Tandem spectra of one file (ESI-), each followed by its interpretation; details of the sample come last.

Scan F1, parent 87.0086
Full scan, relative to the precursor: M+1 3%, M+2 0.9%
Intense: 87.0086 [C3H3O3- precursor] | Faint: 41.0032 [C2HO- (loss of CH2O2)], 43.0189 [C2H3O- (loss of CO2)], 59.0138 [C2H3O2- (loss of CO)]
Result: Ion formula C3H3O3-; adduct and structure open. Possibly formed in the source. (p = 1.00). RT = 3.1 min Energy setting: 30.

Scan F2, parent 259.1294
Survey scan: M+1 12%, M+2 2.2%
Intense: 128.0350 [C5H6NO3-], 130.0870 [C6H12NO2-] | Moderate: 197.1291 [C10H17N2O2- (loss of CH2O3)], 223.1084 [C11H15N2O3- (loss of 2 H2O)], 241.1189 [C11H17N2O4- (loss of H2O)], 259.1295 [C11H19N2O5- precursor]
Result: Ion formula C11H19N2O5-; adduct and structure open. Likely class: Carboxylic acids and derivatives. (p = 1.00). RT = 3.1 min Energy setting: 30.

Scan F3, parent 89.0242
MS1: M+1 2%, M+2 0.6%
Intense: 89.0242 [C3H5O3- precursor] | Moderate: 43.0189 [C2H3O- (loss of CH2O2)] | Faint: 41.0033 [C2HO- (loss of CH4O2)], 59.0137 [C2H3O2- (loss of CH2O)], 60.9930 [CHO3- (loss of C2H4)], 71.0136 [C3H3O2- (loss of H2O)], 87.0091
Result: Ion formula C3H5O3-; adduct and structure open. Possibly formed in the source. (p = 1.00). RT = 3.1 min Energy setting: 30.

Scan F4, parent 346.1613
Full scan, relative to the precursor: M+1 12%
Intense: 210.0768 [C10H12NO4-] | Moderate: 109.0168, 117.0667 [C4H9N2O2-], 166.0868 [C9H12NO2-], 257.0219, 267.0990 [C12H15N2O5- (loss of C2H9NO2)], 284.1244 [C12H18N3O5- (loss of C2H6O2)], 328.1511 [C14H22N3O6- (loss of H2O)] | Faint: 73.0413 [C2H5N2O-], 130.0874 [C6H12NO2-], 215.0671 [C8H11N2O5-], 298.1413
Result: Ion C14H24N3O7-, likely [M-H]- of C14H25N3O7; structure open. Likely class: Polypeptides. (p = 0.97). RT = 3.1 min Energy setting: 30.
Ranked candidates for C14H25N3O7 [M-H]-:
  Thr-Asp-Ile, CCC(C)C(NC(=O)C(CC(=O)O)NC(=O)C(N)C(C)O)C(=O)O, p=18%
  Thr-Asp-Leu, CC(C)CC(NC(=O)C(CC(=O)O)NC(=O)C(N)C(C)O)C(=O)O, p=8%
  something else, p=74%

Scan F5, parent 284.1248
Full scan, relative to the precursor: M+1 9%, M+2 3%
Intense: 129.1032 [C6H13N2O-], 154.0143 [C6H4NO4-], 168.0301 [C7H6NO4-] | Moderate: 98.0251 [C4H4NO2-], 110.0247 [C5H4NO2-], 114.0562 [C5H8NO2-], 115.0872 [C5H11N2O-], 124.0072, 179.0824 [C9H11N2O2-], 193.0981 [C10H13N2O2- (loss of C2H5NO3)], 222.1240 [C11H16N3O2- (loss of CH2O3)], 267.0990 [C12H15N2O5- (loss of NH3)], 284.1243 [C12H18N3O5- precursor] | Faint: 240.1344 [C11H18N3O3- (loss of CO2)]
Result: Best ion formula, uncertain: C12H18N3O5-. Likely class: Carboxylic acids and derivatives. (p = 0.84). RT = 3.1 min Energy setting: 30.

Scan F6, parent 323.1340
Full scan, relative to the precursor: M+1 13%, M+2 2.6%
Intense: 59.0138 [C2H3O2-], 89.0243 [C3H5O3-], 101.0243 [C4H5O3-], 119.0348 [C4H7O4-] | Moderate: 60.0171, 71.0137 [C3H3O2-], 90.0276, 102.0275, 113.0242 [C5H5O3-], 114.0275, 120.0382, 209.1295 | Faint: 72.0171, 323.1347 [C13H23O9- precursor]
Result: Ion formula C13H23O9-; adduct and structure open. (p = 0.94). RT = 3.1 min Energy setting: 30.

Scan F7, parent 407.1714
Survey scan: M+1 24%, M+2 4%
Intense: 203.0823 [C11H11N2O2-], 204.0855, 205.0882 | Moderate: 134.0470 | Faint: 80.9653, 88.1209, 116.0503 [C8H6N-], 159.0916 [C10H11N2-], 165.0558 [C9H9O3-], 206.0455 [C10H8NO4-]
Result: Ion formula C22H23N4O4-; adduct and structure open. Likely class: Indoles and derivatives. This ion alone may not settle the call. (p = 0.98). RT = 3.1 min Energy setting: 30.

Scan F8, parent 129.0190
Intense: 85.0294 [C4H5O2- (loss of CO2)], 129.0191 [C5H5O4- precursor] | Faint: 44.9981 [CHO2- (loss of C4H4O2)], 101.0242 [C4H5O3- (loss of CO)]
Result: Ion C5H5O4-, likely [M-H]- of C5H6O4; structure open. (p = 0.98). RT = 3.1 min Energy setting: 30.
Ranked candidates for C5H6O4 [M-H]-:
  Citraconic acid, CC(=CC(=O)O)C(=O)O, p=34%
  2-methyl-3,4-dioxobutanoic acid, CC(C(=O)O)C(=O)C=O, p=7%
  O=C1CCC(C(=O)O)O1, p=4%
  2,5-dioxopentanoic acid, O=CCCC(=O)C(=O)O, p=4%
  something else, p=51%

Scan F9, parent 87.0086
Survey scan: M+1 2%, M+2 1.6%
Intense: 87.0086 [C3H3O3- precursor] | Faint: 41.0033 [C2HO- (loss of CH2O2)], 43.0189 [C2H3O- (loss of CO2)], 59.0139 [C2H3O2- (loss of CO)]
Result: Ion formula C3H3O3-; adduct and structure open. Possibly formed in the source. (p = 1.00). RT = 3.1 min Energy setting: 30.

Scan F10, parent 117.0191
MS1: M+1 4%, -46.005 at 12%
Intense: 73.0294 [C3H5O2- (loss of CO2)], 117.0191 [C4H5O4- precursor] | Moderate: 71.0502, 99.0085 [C4H3O3- (loss of H2O)] | Faint: 59.0137 [C2H3O2- (loss of C2H2O2)]
Result: Ion formula C4H5O4-; adduct and structure open. (p = 1.00). RT = 3.1 min Energy setting: 30.

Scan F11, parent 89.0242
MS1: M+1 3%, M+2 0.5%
Intense: 89.0242 [C3H5O3- precursor] | Moderate: 43.0189 [C2H3O- (loss of CH2O2)] | Faint: 41.0033 [C2HO- (loss of CH4O2)], 59.0137 [C2H3O2- (loss of CH2O)], 71.0136 [C3H3O2- (loss of H2O)]
Result: Ion formula C3H5O3-; adduct and structure open. Possibly formed in the source. (p = 1.00). RT = 3.1 min Energy setting: 30.

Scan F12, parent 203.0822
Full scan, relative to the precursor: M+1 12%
Intense: 74.0247 [C2H4NO2- glycinate], 116.0504 [C8H6N- (piece *c1c[nH]c2ccccc12)], 203.0821 [C11H11N2O2- precursor] | Moderate: 142.0661 [C10H8N- (loss of CH3NO2)], 159.0924 [C10H11N2- (loss of CO2)], 160.0401 | Faint: 72.0090 [C2H2NO2-], 186.0559 [C11H8NO2- (loss of NH3)]
Result: C11H12N2O2, seen as [M-H]-. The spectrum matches Tryptophan, NC(Cc1c[nH]c2ccccc12)C(=O)O (MSI level 2). Class: Organoheterocyclic compounds / Indoles and derivatives. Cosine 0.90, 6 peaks. RT = 3.1 min Energy setting: 30.

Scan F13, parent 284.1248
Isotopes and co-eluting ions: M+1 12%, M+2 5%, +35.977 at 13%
Intense: 154.0144 [C6H4NO4-], 267.0981 [C12H15N2O5- (loss of NH3)] | Moderate: 110.0249 [C5H4NO2-], 129.1035 [C6H13N2O-], 130.0869 [C6H12NO2-], 223.1087 [C11H15N2O3- (loss of CH3NO2)], 284.1244 [C12H18N3O5- precursor] | Faint: 80.9654, 98.0249 [C4H4NO2-], 112.0404 [C5H6NO2-], 127.0514 [C5H7N2O2-], 169.0981 [C8H13N2O2-], 210.0768 [C10H12NO4- (loss of C2H6N2O)], 240.1350 [C11H18N3O3- (loss of CO2)]
Result: Best ion formula, uncertain: C12H18N3O5-. (p = 0.68). RT = 3.2 min Energy setting: 30.

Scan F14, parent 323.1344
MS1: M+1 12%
Intense: 59.0138 [C2H3O2-], 89.0241 [C3H5O3-], 101.0243 [C4H5O3-], 119.0347 [C4H7O4-], 323.1329 [C13H23O9- precursor] | Moderate: 71.0139 [C3H3O2-], 80.9648, 96.9602, 113.0244 [C5H5O3-], 128.0355, 159.0658 [C7H11O4-], 241.1089, 243.1225 [C12H19O5- (loss of CH4O4)], 295.9189
Result: Ion C13H23O9-, likely [M-H]- of C13H24O9; structure open. (p = 0.91). RT = 3.2 min Energy setting: 30.

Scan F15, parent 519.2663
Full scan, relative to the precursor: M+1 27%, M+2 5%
Intense: 128.0351 [C5H6NO3-], 259.1295 [C11H19N2O5-], 260.1324 | Moderate: 80.9650, 129.0383, 130.0871 [C6H12NO2-], 223.1090 [C11H15N2O3-], 241.1186 [C11H17N2O4-], 242.1219, 438.1743 | Faint: 131.0906, 197.0456, 224.1108
Result: Ion formula C22H39N4O10-; adduct and structure open. Likely class: Carboxylic acids and derivatives. This ion alone may not settle the call. (p = 0.97). RT = 3.2 min Energy setting: 30.

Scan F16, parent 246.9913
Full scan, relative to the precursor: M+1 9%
Intense: 167.0347 [C8H7O4- (piece *Oc1ccc(C(=O)O)cc1OC)] | Moderate: 246.9914 [C8H7O7S- precursor] | Faint: 79.9573, 80.9654, 96.9600 [HO4S- hydrogen sulfate], 152.0118
Result: vanillic acid sulfateacid lactone, C8H8O7S, [M-H]-, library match (level 2). SMILES COc1cc(C(=O)O)ccc1OS(=O)(=O)O Stereochemistry is not determined. Class: Benzenoids / Benzene and substituted derivatives. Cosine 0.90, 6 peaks. RT = 3.2 min Energy setting: 30.

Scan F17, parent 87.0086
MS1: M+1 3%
Intense: 87.0086 [C3H3O3- precursor] | Faint: 41.0033 [C2HO- (loss of CH2O2)], 43.0189 [C2H3O- (loss of CO2)]
Result: Ion formula C3H3O3-; adduct and structure open. (p = 1.00). RT = 3.2 min Energy setting: 30.

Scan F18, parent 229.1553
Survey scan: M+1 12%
Intense: 229.1552 [C11H21N2O3- precursor] | Moderate: 130.0871 [C6H12NO2- (loss of C5H9NO)], 185.1657 [C10H21N2O- (loss of CO2)] | Faint: 79.9576, 80.9650, 115.0877 [C5H11N2O-], 185.1868
Result: Ion C11H21N2O3-, likely [M-H]- of C11H22N2O3; structure open. Likely class: Carboxylic acids and derivatives. (p = 0.99). RT = 3.2 min Energy setting: 30.
Ranked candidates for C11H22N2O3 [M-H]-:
  Valylleucine, CC(C)CC(NC(=O)C(N)C(C)C)C(=O)O, p=19%
  ValylIsoleucine, CCC(C)C(NC(=O)C(N)C(C)C)C(=O)O, p=10%
  something else, p=71%

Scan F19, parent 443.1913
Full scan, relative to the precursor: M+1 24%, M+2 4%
Intense: 59.0137 [C2H3O2-], 71.0137 [C3H3O2-], 89.0242 [C3H5O3-], 101.0242 [C4H5O3-], 113.0242 [C5H5O3-], 119.0347 [C4H7O4-] | Moderate: 73.0294 [C3H5O2-], 90.0275, 102.0276, 103.0286, 114.0275, 120.0382, 121.0394, 161.0452 [C6H9O5-]
Result: Ion formula C21H31O10-; adduct and structure open. Likely class: Prenol lipids. (p = 1.00). RT = 3.2 min Energy setting: 30.

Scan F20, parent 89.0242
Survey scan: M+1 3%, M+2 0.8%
Intense: 89.0242 [C3H5O3- precursor] | Moderate: 43.0189 [C2H3O- (loss of CH2O2)] | Faint: 41.0032 [C2HO- (loss of CH4O2)], 59.0138 [C2H3O2- (loss of CH2O)], 71.0137 [C3H3O2- (loss of H2O)], 87.0085
Result: Ion formula C3H5O3-; adduct and structure open. Possibly formed in the source. (p = 1.00). RT = 3.2 min Energy setting: 30.

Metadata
Organism or sample type: Mus musculus
Mass spectrometer: Thermo Orbitrap Exploris 120
Treatment: sodium fluoride (gavage)
Extract: 80% methanol-water
Dose: 24 mg/kg
Strain: C57BL/6J
Time: 8 weeks
Material: ileal contents
Data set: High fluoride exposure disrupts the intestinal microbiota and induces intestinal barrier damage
